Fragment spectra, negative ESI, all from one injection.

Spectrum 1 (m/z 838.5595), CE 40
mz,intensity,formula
838.5515,29,
833.8585,26,
751.5237,51,
419.2600,41,C28H35O3-
383.0153,27,
331.2655,31,C22H35O2-
302.2993,65,
283.2655,53,C18H35O2-
281.2490,96,C18H33O2-
152.9966,62,C3H6O5P-
87.8936,25,
78.9593,100,O3P-
75.0763,23,
71.9141,22,
59.0139,25,C2H3O2-
-> Likely formula C46H82NO10P ([M-H]-, ion C46H81NO10P-). Likely class: Glycerophospholipids. Eluted at 974 s.

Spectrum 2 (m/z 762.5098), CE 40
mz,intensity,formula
762.5107,26,C43H73NO8P- (precursor)
501.0923,24,
350.7781,21,
327.2320,100,C15H36O5P-
283.2450,38,C21H31-
274.8823,54,
255.2336,91,C16H31O2-
78.9591,33,O3P-
66.9639,18,
-> Likely formula C43H74NO8P ([M-H]-, ion C43H73NO8P-). Likely class: Glycerophospholipids. Eluted at 964 s.

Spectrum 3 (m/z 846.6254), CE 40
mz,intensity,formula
772.5854,35,
729.7542,15,
710.9921,13,
635.7430,15,
520.9000,15,
403.4025,15,
364.7467,16,
283.2640,33,
281.2498,100,C18H33O2-
255.2340,21,C16H31O2-
90.9206,15,
87.0089,49,C3H3O3-
-> Lipid: PC 18:0_18:1 (C44H86NO8P, [M+CH3COO]-). Eluted at 966 s.

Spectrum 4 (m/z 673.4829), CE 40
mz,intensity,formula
673.4813,30,C37H70O8P- (precursor)
324.3517,3,
302.3000,4,
281.2491,4,C18H33O2-
255.2338,100,C16H31O2-
152.9962,4,C3H6O5P-
122.9855,4,C2H4O4P-
78.9591,10,O3P-
-> The ion is C37H70O8P-. Eluted at 959 s.

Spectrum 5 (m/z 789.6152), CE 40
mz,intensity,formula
715.5782,59,C40H80N2O6P-
168.0439,23,C4H11NO4P-
152.9970,2,
78.9593,100,O3P-
59.0140,3,
-> Lipid SM 36:1;O2 (C41H83N2O6P, [M+CH3COO]-); chains and positions are not fixed. Eluted at 943 s.

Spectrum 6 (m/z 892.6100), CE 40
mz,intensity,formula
818.5707,61,C47H81NO8P-
508.3373,16,
396.3347,17,
327.2325,56,C15H36O5P-
304.0843,18,C15H14NO6-
283.2647,48,C18H35O2-
274.0312,15,
131.9454,15,
130.9444,30,
116.9212,32,
115.9210,100,
100.0634,16,
78.9595,29,O3P-
-> Level 3: PC 18:0_22:6 | C48H84NO8P | [M+CH3COO]-. Eluted at 969 s.

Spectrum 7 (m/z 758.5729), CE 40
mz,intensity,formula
758.5626,21,
612.6254,5,
494.3286,7,C24H49NO7P-
295.2654,8,C19H35O2-
281.2495,100,C18H33O2-
269.2496,6,C17H33O2-
255.2337,82,C16H31O2-
115.9211,21,
78.9591,13,O3P-
-> Likely formula C42H82NO8P ([M-H]-, ion C42H81NO8P-). Likely class: Glycerophospholipids. Eluted at 977 s.

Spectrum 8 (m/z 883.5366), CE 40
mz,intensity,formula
883.5366,100,C47H80O13P- (precursor)
796.5070,19,
726.7905,15,
360.0042,12,C16H9O8P-•
331.2646,20,C22H35O2-
303.2335,22,C20H31O2-
302.2777,26,
281.2506,49,
241.0115,19,
152.9968,42,C3H6O5P-
96.9706,15,H2O4P-
80.9764,15,
78.9592,99,O3P-
-> Level 3: PI 18:1_20:4 | C47H81O13P | [M-H]-. Eluted at 951 s.

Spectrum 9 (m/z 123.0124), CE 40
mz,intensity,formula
123.0120,6,C3H7O3S- (precursor)
108.9965,100,C2H5O3S-
100.0145,2,
94.9812,12,CH3O3S-
90.9859,22,C2H3O2S-
76.9702,15,CHO2S-
73.9953,2,
62.8880,2,
60.9753,28,CHOS-
-> Best ion formula, uncertain: C3H7O3S-. Eluted at 959 s.

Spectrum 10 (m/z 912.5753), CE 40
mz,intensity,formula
838.5366,67,
510.0067,33,
466.2911,25,
353.3062,26,C22H41O3-
327.2346,40,C22H31O2-
303.2334,100,C20H31O2-
302.2836,36,
245.7740,27,
150.8264,29,
78.9594,30,O3P-
-> Level 3: PC 20:4_22:6 | C50H80NO8P | [M+CH3COO]-. Eluted at 947 s.

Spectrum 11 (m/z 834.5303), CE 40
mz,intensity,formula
747.4896,19,C42H70NO8P-•
454.1655,17,C21H29NO8P-
450.2594,18,
419.2569,38,C21H40O6P-
283.2652,100,C18H35O2-
161.9184,18,
152.9964,42,C3H6O5P-
89.0668,15,
78.9640,14,
78.9594,95,O3P-
59.9293,16,
59.0138,16,C2H3O2-
-> Likely formula C46H78NO10P ([M-H]-, ion C46H77NO10P-). Likely class: Glycerophospholipids. Eluted at 953 s.

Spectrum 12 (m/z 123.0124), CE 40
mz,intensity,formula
123.0126,9,C3H7O3S- (precursor)
108.9966,100,C2H5O3S-
94.9810,13,CH3O3S-
90.9861,26,C2H3O2S-
76.9703,16,CHO2S-
63.9337,3,
60.9754,25,CHOS-
-> Best ion formula, uncertain: C3H7O3S-. Eluted at 949 s.

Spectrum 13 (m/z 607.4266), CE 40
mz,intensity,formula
547.4052,55,C30H59O6S-
321.1925,5,C15H29O7-
303.1824,20,C15H27O6-
287.1522,2,
59.0140,100,C2H3O2-
-> Formula only (level 4): ion C32H63O8S-; adduct uncertain. Eluted at 945 s.

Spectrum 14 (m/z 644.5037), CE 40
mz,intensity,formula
644.5068,54,C36H71NO6P- (precursor)
302.2793,13,
256.2539,8,
96.9700,29,H2O4P-
78.9595,100,O3P-
67.0639,7,
-> Lipid CerP 36:1;O2 (C36H72NO6P, [M-H]-); chains and positions are not fixed. Eluted at 959 s.

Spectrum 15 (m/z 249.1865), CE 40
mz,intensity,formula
249.1872,100,C16H25O2- (precursor)
235.1712,55,C15H23O2-
219.1773,28,
180.9402,13,
160.0899,28,C11H12O-•
64.8975,13,
-> The ion is C16H25O2-. Eluted at 974 s.

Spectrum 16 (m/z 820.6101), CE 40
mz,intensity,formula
746.5685,38,
373.3354,7,
302.2932,7,
283.2651,42,C18H35O2-
281.2499,7,C18H33O2-
255.2341,100,C16H31O2-
176.9313,6,
78.9591,16,O3P-
67.0231,5,
59.0139,14,C2H3O2-
-> Level 3: PC 16:0_18:0 | C42H84NO8P | [M+CH3COO]-. Eluted at 948 s.

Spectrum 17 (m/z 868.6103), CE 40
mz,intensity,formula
794.5709,83,C45H81NO8P-
568.9119,9,
480.3049,11,
457.8647,9,
331.2650,100,C22H35O2-
302.3062,13,
302.2680,10,
284.2192,10,
283.2646,9,C18H35O2-
281.2488,11,C18H33O2-
272.1709,8,
266.9774,8,
255.2333,96,C16H31O2-
224.0683,11,
102.1108,8,
98.9322,9,
78.9593,25,O3P-
78.0352,8,C5H4N-
-> Head-group and chain ions give phosphatidylcholine: PC 16:0_22:4, C46H84NO8P, [M+CH3COO]-. Double-bond positions are not determined. Eluted at 963 s.

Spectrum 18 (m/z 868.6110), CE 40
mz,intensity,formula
794.5728,64,C45H81NO8P-
744.5496,9,
508.3386,5,
490.3192,5,C28H44NO6-
331.2649,7,C22H35O2-
303.2335,100,C20H31O2-
303.2032,3,
302.2911,10,
283.2655,53,C18H35O2-
281.2488,16,C18H33O2-
255.2345,17,C16H31O2-
224.0689,5,
108.9953,5,
78.9594,25,O3P-
-> PC 18:0_20:4, C46H84NO8P, [M+CH3COO]-; phosphatidylcholine by its class-specific fragments. Eluted at 972 s.

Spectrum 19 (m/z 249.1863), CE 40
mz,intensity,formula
249.1859,100,C16H25O2- (precursor)
235.1712,46,C15H23O2-
232.9243,16,
219.1755,50,C15H23O-
160.0899,35,C11H12O-•
-> Likely formula C16H26O2 ([M-H]-, ion C16H25O2-). Likely class: Benzene and substituted derivatives. Eluted at 948 s.
Chance of each structure for C16H26O2 [M-H]-: 2,6-ditert-butyl-4-(methoxymethyl)phenol, COCc1cc(C(C)(C)C)c(O)c(C(C)(C)C)c1 28%; 4-(methoxymethyl)-2,6-bis(2-methylpropyl)phenol, COCc1cc(CC(C)C)c(O)c(CC(C)C)c1 6%; Cc1cc(C(C)(C)CC(C)(C)C)cc(CO)c1O 6%; 2,6-di(butan-2-yl)-4-(methoxymethyl)phenol, CCC(C)c1cc(COC)cc(C(C)CC)c1O 4%; not listed 56%

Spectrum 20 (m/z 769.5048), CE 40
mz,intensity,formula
769.4980,62,C42H74O10P- (precursor)
619.3547,19,
438.8177,20,
303.2323,100,
302.2926,82,
256.2380,42,
255.2338,82,C16H31O2-
152.9964,35,C3H6O5P-
116.9291,73,
116.9207,17,
78.9594,34,O3P-
-> Lipid: PG 16:0_20:4 (C42H75O10P, [M-H]-). Chain lengths come from the fragments; sn-positions and double-bond positions are open. Eluted at 963 s.

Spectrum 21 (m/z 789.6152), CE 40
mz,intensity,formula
715.5768,56,C40H80N2O6P-
702.5235,4,
667.7997,3,
564.4289,3,
396.4535,3,
342.2471,3,
302.2952,8,
283.2640,5,
168.0434,27,C4H11NO4P-
78.9593,100,O3P-
73.0764,4,
59.0140,5,C2H3O2-
-> Lipid SM 36:1;O2 (C41H83N2O6P, [M+CH3COO]-); chains and positions are not fixed. Eluted at 964 s.

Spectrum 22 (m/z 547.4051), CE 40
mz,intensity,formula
547.4052,100,C30H59O6S- (precursor)
531.3757,4,C29H55O6S-
377.2022,2,
321.1921,6,
303.1822,73,C15H27O6-
303.1421,2,
287.1512,9,C14H23O6-
149.0098,3,
136.9733,3,
134.9944,7,C3H3O6-
74.9907,3,
-> Level 4: C30H60O6S | [M-H]-. Eluted at 971 s.

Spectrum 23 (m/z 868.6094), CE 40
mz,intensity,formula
794.5699,95,
712.5679,41,C41H79NO6P-
352.1128,30,C20H19NO3P-
347.6599,34,
331.2641,55,C22H35O2-
305.2509,79,
302.2806,100,
281.2495,86,C18H33O2-
255.2333,59,C16H31O2-
172.9079,29,
78.9593,49,O3P-
-> Lipid: PC 38:4 (C46H84NO8P, [M+CH3COO]-). Only the total of carbons and double bonds is known. Eluted at 952 s.

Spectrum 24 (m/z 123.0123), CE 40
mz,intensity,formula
123.0121,9,C3H7O3S- (precursor)
108.9966,100,C2H5O3S-
94.9810,12,CH3O3S-
90.9861,26,C2H3O2S-
76.9703,16,CHO2S-
60.9753,27,CHOS-
-> Best ion formula, uncertain: C3H7O3S-. Eluted at 969 s.

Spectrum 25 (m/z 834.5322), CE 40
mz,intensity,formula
834.5397,27,C46H77NO10P- (precursor)
747.4949,38,
656.1545,21,
419.2567,42,C21H40O6P-
302.3068,48,C18H40NO2-
283.2651,100,C18H35O2-
207.0447,18,
174.8095,15,
152.9967,42,C3H6O5P-
142.0864,18,
78.9593,73,O3P-
-> Likely formula C46H78NO10P ([M-H]-, ion C46H77NO10P-). Likely class: Glycerophospholipids. Eluted at 949 s.

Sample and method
Sample origin: Mus musculus
Instrument: Thermo Q Exactive HF hybrid Orbitrap
Preparation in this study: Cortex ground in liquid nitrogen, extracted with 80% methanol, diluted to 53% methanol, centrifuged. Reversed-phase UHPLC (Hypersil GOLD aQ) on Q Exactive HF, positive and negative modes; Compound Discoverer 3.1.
Genotype: Shank3b knockout
Material: anterior cingulate cortex
Run details: sample source: Anterior Cingulate Cortex; chromatography: Reversed phase; Thermo Hypersil GOLD aQ (100 x 2.1mm,1.9um); treatment: KO
Study: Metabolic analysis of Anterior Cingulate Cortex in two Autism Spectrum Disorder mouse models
